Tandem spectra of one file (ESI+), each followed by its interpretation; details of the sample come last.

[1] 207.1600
strong (>30%): 73.0655 [C4H9O+]
medium (5-30%): 105.0703 [C8H9+] 119.0858 [C9H11+ (CH12O4 lost)] 121.0651 131.1069 [C7H15O2+ (C3H8O2 lost)] 132.0446 133.0649 133.1014 135.0806 145.1013 147.0442 147.0806 149.0600 149.0962 161.0962 163.0755 165.0912 175.0756 179.0706 189.0914 205.0863 205.1229
C10H23O4+; most likely C10H22O4 as [M+H]+. No structure assigned. Class: Organooxygen compounds. Observed at 5.0 min.
Possible structures for C10H22O4 [M+H]+ (probability): COCC(C)OCC(C)OCC(C)O: 0.22; 2-[2-(2-methoxypropoxy)propoxy]propan-1-ol, COC(C)COC(C)COC(C)CO: 0.03; none of these: 0.75

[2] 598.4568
strong (>30%): 598.4543 [C31H60N5O6+ precursor]
medium (5-30%): 70.0658 [C4H8N+] 72.0815 [C4H10N+] 86.0972 [C5H12N+] 96.0813 [C6H10N+] 105.0704 [C8H9+] 114.0917 [C6H12NO+] 208.9946 209.1652 [C12H21N2O+] 227.1757 [C12H23N2O2+] 228.1599 [C12H22NO3+] 242.1751 [C13H24NO3+] 259.2014 [C13H27N2O3+] 322.2493 [C18H32N3O2+] 340.2598 [C18H34N3O3+] 354.2749 [C19H36N3O3+] 355.2590 [C19H35N2O4+] 372.2858 [C19H38N3O4+] 485.3691 [C25H49N4O5+] 580.4439 [C31H58N5O5+ (H2O lost)]
weak (<5%): 209.0076 [C9H5O6+] 486.3726
C31H60N5O6+; most likely C31H59N5O6 as [M+H]+. No structure assigned. Observed at 5.1 min.
Possible structures for C31H59N5O6 [M+H]+ (probability): COC(=O)CCCCCNC(=O)CCCCCNC(=O)CCCCCNC(=O)CCCCCNC(=O)CCCCCN (in silico): 0.18; none of these: 0.82

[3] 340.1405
strong (>30%): 117.0550 [C5H9O3+] 159.0804 [C11H11O+] 173.0963 [C12H13O+] 175.0757 [C11H11O2+] 189.0912 [C12H13O2+] 191.1070 [C12H15O2+] 205.0865 [C12H13O3+] 215.0818 217.0863 [C13H13O3+] 219.1020 [C13H15O3+] 247.0959 [C14H15O4+ (C2H7NO3 lost)] 262.1072 [C14H16NO4+ (C2H6O3 lost)] 263.0916 [C14H15O5+ (C2H7NO2 lost)] 280.1185 [C14H18NO5+ (C2H4O2 lost)] 307.1304 308.1130 [C15H18NO6+ (CH4O lost)] 322.1282 [C16H20NO6+ (H2O lost)] 338.1588 338.1945 338.2322 338.2687 340.1389 [C16H22NO7+ precursor]
Composition C16H22NO7+; not identified further. Observed at 4.9 min.

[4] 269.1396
strong (>30%): 165.0912 [C10H13O2+]
medium (5-30%): 123.0807 [C8H11O+] 125.0600 [C7H9O2+] 163.0755 [C10H11O2+] 163.1118 [C11H15O+] 166.0944 177.0550 187.1120 [C13H15O+ (CH6O4 lost)] 197.0964 [C14H13O+ (H8O4 lost)] 205.1226 [C13H17O2+ (CH2O2 + H2O lost)] 209.0809 [C11H13O4+ (C3H8O lost)] 209.0959 211.0753 211.1118 223.1329 [C13H19O3+ (CH2O2 lost)] 225.0912 233.1175 [C14H17O3+ (2 H2O lost)] 236.0917 237.0757 238.1077 251.1277 [C14H19O4+ (H2O lost)] 269.1368 [C14H21O5+ precursor]
C14H21O5+; most likely C14H20O5 as [M+H]+. No structure assigned. Observed at 5.1 min.

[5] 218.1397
strong (>30%): 137.0963 [C9H13O+ (CH7NO3 lost)] 201.1123 [C10H17O4+ (NH3 lost)]
medium (5-30%): 119.0859 [C9H11+ (CH9NO4 lost)] 131.0858 137.0599 [C8H9O2+ (C2H11NO2 lost)] 143.0858 145.1014 147.0807 [C10H11O+ (H9NO3 lost)] 155.1069 [C9H15O2+ (CH5NO2 lost)] 157.1014 159.0807 159.1171 165.0913 [C10H13O2+ (2 H2O + NH3 lost)] 171.0807 171.1170 173.0964 175.0756 183.1018 [C10H15O3+ (H2O + NH3 lost)] 187.0755 189.0913 191.0705 202.1156
C10H20NO4+; most likely C10H16O4 as [M+NH4]+. No structure assigned. Observed at 5.1 min.

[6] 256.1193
strong (>30%): 224.0920 [C11H14NO4+ (CH4O lost)]
medium (5-30%): 111.0445 [C6H7O2+] 164.0710 [C9H10NO2+ (C3H8O3 lost)] 167.1068 [C10H15O2+ (C2H3NO3 lost)] 177.0912 [C11H13O2+ (CH5NO3 lost)] 191.1069 192.0658 [C10H10NO3+ (C2H8O2 lost)] 195.1019 [C11H15O3+ (CH3NO2 lost)] 196.0971 [C10H14NO3+ (C2H4O2 lost)] 197.0960 211.1120 225.0954 229.0861 237.1124 256.1182 [C12H18NO5+ precursor]
weak (<5%): 151.0757 [C9H11O2+] 179.0706 [C10H11O3+ (C2H7NO2 lost)] 185.0963 209.1177 219.1020 227.1070 229.1228
C12H18NO5+; most likely C12H17NO5 as [M+H]+. No structure assigned. Observed at 4.9 min.

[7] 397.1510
strong (>30%): 203.1068 [C13H15O2+] 215.1070 [C14H15O2+] 217.0863 [C13H13O3+] 229.0867 [C14H13O3+] 229.1225 [C15H17O2+] 243.1013 [C15H15O3+] 245.1176 [C15H17O3+] 259.0963 [C15H15O4+] 273.1127 [C16H17O4+] 303.1219 [C17H19O5+ (C2H6O4 lost)] 319.1150 336.1442 347.1137 [C18H19O7+ (CH6O2 lost)] 361.1266 363.1418 364.1394 366.1179 378.1548 379.1412 [C19H23O8+ (H2O lost)] 380.1360 381.1543 395.2198
Composition C19H25O9+; not identified further. Observed at 5.0 min.

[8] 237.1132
strong (>30%): 163.0755 [C10H11O2+ (C3H6O2 lost)] 177.0912 [C11H13O2+ (C2H4O2 lost)] 197.1174 237.1122 [C13H17O4+ precursor]
medium (5-30%): 107.0860 [C8H11+] 133.1014 [C10H13+] 135.0806 [C9H11O+] 135.1169 [C10H15+] 149.0963 [C10H13O+ (C3H4O3 lost)] 159.0653 [C7H11O4+ (C6H6 lost)] 161.0962 [C11H13O+ (C2H4O3 lost)] 175.0756 [C11H11O2+ (C2H6O2 lost)] 177.0549 [C10H9O3+ (C3H8O lost)] 179.0705 [C10H11O3+ (C3H6O lost)] 179.1068 [C11H15O2+ (C2H2O2 lost)] 191.0705 [C11H11O3+ (C2H6O lost)] 191.1068 [C12H15O2+ (CH2O2 lost)] 193.0863 [C11H13O3+ (C2H4O lost)] 204.1385 205.0861 [C12H13O3+ (CH4O lost)] 205.0974 219.1018 [C13H15O3+ (H2O lost)]
C13H17O4+; most likely C13H16O4 as [M+H]+. No structure assigned. Observed at 5.1 min.

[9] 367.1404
strong (>30%): 83.0498 [C5H7O+] 173.0963 [C12H13O+] 189.0913 [C12H13O2+] 201.0914 [C13H13O2+] 215.1073 [C14H15O2+] 217.0865 [C13H13O3+] 229.0864 [C14H13O3+] 231.1019 [C14H15O3+] 243.1018 [C15H15O3+] 247.0964 [C14H15O4+] 273.1118 [C16H17O4+ (C2H6O4 lost)] 289.1064 [C16H17O5+ (C2H6O3 lost)] 306.1336 334.1285 336.1077 348.1440 349.1251 350.1584 351.1432 365.1716 365.2091 367.1382 [C18H23O8+ precursor]
C18H23O8+; most likely C18H22O8 as [M+H]+. No structure assigned. Observed at 5.1 min.

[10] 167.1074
strong (>30%): 107.0860 [C8H11+ (C2H4O2 lost)] 149.0963 [C10H13O+ (H2O lost)] 167.1068 [C10H15O2+ precursor]
medium (5-30%): 79.0549 [C6H7+ (C4H8O2 lost)] 81.0705 [C6H9+ (C4H6O2 lost)] 91.0548 [C7H7+ (C3H8O2 lost)] 93.0704 [C7H9+ (C3H6O2 lost)] 105.0703 [C8H9+ (C2H6O2 lost)] 108.0893 109.0652 [C7H9O+ (C3H6O lost)] 121.1015 [C9H13+ (CH2O2 lost)] 123.0807 [C8H11O+ (C2H4O lost)] 125.0964 [C8H13O+ (C2H2O lost)] 131.0857 [C10H11+ (2 H2O lost)] 150.0996
weak (<5%): 84.9604 107.0496 119.0858 121.0651 132.0890 165.0701 165.0912
Composition C10H15O2+; not identified further. Observed at 5.1 min.

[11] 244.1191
strong (>30%): 184.0970 [C9H14NO3+ (C2H4O2 lost)] 212.0919 [C10H14NO4+ (CH4O lost)]
medium (5-30%): 213.0955
weak (<5%): 123.0808 124.0760 [C7H10NO+] 143.0857 151.0392 151.0755 152.0708 [C8H10NO2+ (C3H8O3 lost)] 156.1020 [C8H14NO2+ (C3H4O3 lost)] 169.0861 171.0807 183.0806 183.1019 185.0968 193.0861 199.0757 199.1119 211.0602 215.1071 217.0862 244.1183 [C11H18NO5+ precursor]
C11H18NO5+; most likely C11H17NO5 as [M+H]+. No structure assigned. Observed at 5.0 min.

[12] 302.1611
strong (>30%): 235.0967 [C13H15O4+ (CH9NO2 lost)] 241.0857 241.1223 243.1016 253.1073 [C13H17O5+ (CH7NO lost)]
medium (5-30%): 175.0756 [C11H11O2+] 182.1177 [C10H16NO2+] 185.0964 [C13H13O+] 189.0912 [C12H13O2+] 193.0862 [C11H13O3+] 197.0962 199.0757 [C13H11O2+] 199.1119 201.0912 [C13H13O2+] 207.1018 [C12H15O3+ (C2H9NO3 lost)] 213.0913 [C14H13O2+ (H11NO4 lost)] 215.1070 227.1066 229.0863 229.1225 257.1166 300.1968
Composition C14H24NO6+; not identified further. Observed at 5.1 min.

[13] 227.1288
strong (>30%): 91.0548 [C7H7+] 99.0445 [C5H7O2+] 109.0652 [C7H9O+] 109.1016 [C8H13+] 113.0601 [C6H9O2+] 123.0807 [C8H11O+] 145.1014 [C11H13+ (CH6O4 lost)] 149.0963 [C10H13O+ (C2H6O3 lost)] 151.1120 [C10H15O+ (C2H4O3 lost)] 163.1119 [C11H15O+ (CH2O2 + H2O lost)] 167.0705 [C9H11O3+ (C3H8O lost)] 168.1017 183.1171 191.1068 [C12H15O2+ (2 H2O lost)] 196.0970 199.0758 199.1119 201.0912 209.1175 [C12H17O3+ (H2O lost)] 209.1537 225.1278 227.1282 [C12H19O4+ precursor]
Composition C12H19O4+; not identified further. Observed at 5.2 min.

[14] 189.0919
strong (>30%): 189.0912 [C12H13O2+ precursor]
medium (5-30%): 105.0703 [C8H9+ (C4H4O2 lost)] 117.0702 [C9H9+ (C3H4O2 lost)] 119.0858 [C9H11+ (C3H2O2 lost)] 129.0701 [C10H9+ (C2H4O2 lost)] 131.0857 [C10H11+ (C2H2O2 lost)] 133.1013 [C10H13+ (C2O2 lost)] 143.0857 [C11H11+ (CH2O2 lost)] 145.1014 [C11H13+ (CO2 lost)] 147.0806 [C10H11O+ (C2H2O lost)] 149.0235 159.0806 [C11H11O+ (CH2O lost)] 161.0598 [C10H9O2+ (C2H4 lost)] 161.0962 [C11H13O+ (CO lost)] 187.0757 187.1121
weak (<5%): 91.0548 [C7H7+ (C5H6O2 lost)] 133.0650 [C9H9O+ (C3H4O lost)] 145.0650 [C10H9O+ (C2H4O lost)] 159.1170 162.0551 163.0754 [C10H11O2+ (C2H2 lost)]
Composition C12H13O2+; not identified further. Observed at 5.2 min.

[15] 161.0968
strong (>30%): 133.1013 [C10H13+ (CO lost)] 161.0962 [C11H13O+ precursor]
medium (5-30%): 91.0548 [C7H7+ (C4H6O lost)] 101.0602 105.0703 [C8H9+ (C3H4O lost)] 117.0702 [C9H9+ (C2H4O lost)] 119.0859 [C9H11+ (C2H2O lost)] 129.0549 131.0857 [C10H11+ (CH2O lost)] 133.0650 [C9H9O+ (C2H4 lost)] 134.1047 135.0806 [C9H11O+ (C2H2 lost)] 143.0857 [C11H11+ (H2O lost)] 159.0806 159.1170
weak (<5%): 79.0549 [C6H7+ (C5H6O lost)] 93.0705 [C7H9+ (C4H4O lost)] 106.0737 107.0497 [C7H7O+ (C4H6 lost)] 107.0860 [C8H11+ (C3H2O lost)] 121.0651 [C8H9O+ (C3H4 lost)] 146.0728
Composition C11H13O+; not identified further. May be an in-source fragment of scan 14. Observed at 5.1 min.

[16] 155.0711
strong (>30%): 81.0706 [C6H9+ (C2H2O3 lost)] 109.0653 [C7H9O+ (CH2O2 lost)] 111.0445 [C6H7O2+ (C2H4O lost)] 155.0704 [C8H11O3+ precursor]
medium (5-30%): 67.0550 [C5H7+ (C3H4O3 lost)] 72.9379 83.0498 [C5H7O+ (C3H4O2 lost)] 93.0705 [C7H9+ (CH2O3 lost)] 95.0133 [C5H3O2+ (C3H8O lost)] 95.0497 [C6H7O+ (C2H4O2 lost)] 99.0446 [C5H7O2+ (C3H4O lost)] 111.0809 [C7H11O+ (CO2 lost)] 113.9641 127.0393 [C6H7O3+ (C2H4 lost)] 127.0757 [C7H11O2+ (CO lost)] 137.0599 [C8H9O2+ (H2O lost)] 141.0184 153.0549 153.0703 153.0912
weak (<5%): 79.0549 [C6H7+ (C2H4O3 lost)] 112.0478
Composition C8H11O3+; not identified further. Observed at 4.9 min.

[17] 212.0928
strong (>30%): 184.0971 [C9H14NO3+ (CO lost)] 212.0919 [C10H14NO4+ precursor]
medium (5-30%): 107.0860 [C8H11+] 109.0653 [C7H9O+] 124.0760 [C7H10NO+ (C3H4O3 lost)] 135.0807 [C9H11O+ (CH3NO3 lost)] 151.0755 [C9H11O2+ (CH3NO2 lost)] 152.0708 [C8H10NO2+ (C2H4O2 lost)] 153.0548 [C8H9O3+ (C2H5NO lost)] 153.0912 [C9H13O2+ (CHNO2 lost)] 156.1021 [C8H14NO2+ (C2O2 lost)] 163.0755 179.0704 185.1000 195.1018
weak (<5%): 81.0705 111.0809 123.0808 [C8H11O+ (C2H3NO3 lost)] 125.0601 151.0391 165.0911 183.0807
Composition C10H14NO4+; not identified further. Observed at 5.0 min.

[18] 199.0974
strong (>30%): 121.0651 [C8H9O+ (C2H6O3 lost)] 137.0962 [C9H13O+ (CH2O3 lost)]
medium (5-30%): 93.0705 [C7H9+] 95.0861 [C7H11+] 109.1016 [C8H13+ (C2H2O4 lost)] 119.0859 [C9H11+ (CH4O4 lost)] 122.0684 123.0807 [C8H11O+ (C2H4O3 lost)] 139.0755 [C8H11O2+ (C2H4O2 lost)] 143.0857 149.0599 [C9H9O2+ (CH6O2 lost)] 167.0705 [C9H11O3+ (CH4O lost)] 168.1019 171.0806 171.1170 173.0963 179.1069 181.0861 [C10H13O3+ (H2O lost)] 197.0966 197.1177 197.1330 199.0957 [C10H15O4+ precursor]
C10H15O4+; most likely C10H14O4 as [M+H]+. No structure assigned. Observed at 5.0 min.

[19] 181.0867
strong (>30%): 121.0651 [C8H9O+ (C2H4O2 lost)] 149.0235 163.0391 181.0861 [C10H13O3+ precursor]
medium (5-30%): 93.0704 [C7H9+ (C3H4O3 lost)] 95.0861 [C7H11+ (C3H2O3 lost)] 107.0860 [C8H11+ (C2H2O3 lost)] 109.0652 [C7H9O+ (C3H4O2 lost)] 113.9641 119.0858 [C9H11+ (CH2O3 lost)] 120.0811 121.1014 123.0807 [C8H11O+ (C2H2O2 lost)] 135.0806 [C9H11O+ (CH2O2 lost)] 137.0962 [C9H13O+ (CO2 lost)] 139.0755 [C8H11O2+ (C2H2O lost)] 149.0599 [C9H9O2+ (CH4O lost)] 163.0754 [C10H11O2+ (H2O lost)] 165.0912 167.0704 [C9H11O3+ (CH2 lost)] 179.0708 179.1069
Composition C10H13O3+; not identified further. Observed at 5.0 min.

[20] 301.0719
strong (>30%): 301.0706 [C16H13O6+ precursor]
medium (5-30%): 286.0473 [C15H10O6+•]
weak (<5%): 163.0754 185.0963 [C13H13O+] 197.0966 199.0753 [C13H11O2+] 211.1118 213.0912 [C14H13O2+ (C2O4 lost)] 215.1065 225.0909 227.1066 229.0859 [C14H13O3+ (C2O3 lost)] 239.1066 241.0865 241.1221 243.1012 255.1017 273.0395 [C14H9O6+ (C2H4 lost)] 283.1330 287.0508 299.1271 299.1612
Composition C16H13O6+; not identified further. Observed at 4.9 min.

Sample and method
Listed for the study as a whole: Synechococcus, environmental samples
Mass spectrometer: Q Exactive HF-X
Study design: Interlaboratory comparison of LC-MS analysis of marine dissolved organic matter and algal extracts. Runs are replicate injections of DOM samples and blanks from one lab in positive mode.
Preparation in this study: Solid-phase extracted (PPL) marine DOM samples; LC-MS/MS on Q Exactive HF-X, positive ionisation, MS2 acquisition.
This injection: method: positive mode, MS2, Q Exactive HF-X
Project: DOM Interlab-LCMS 2021 - lab 18
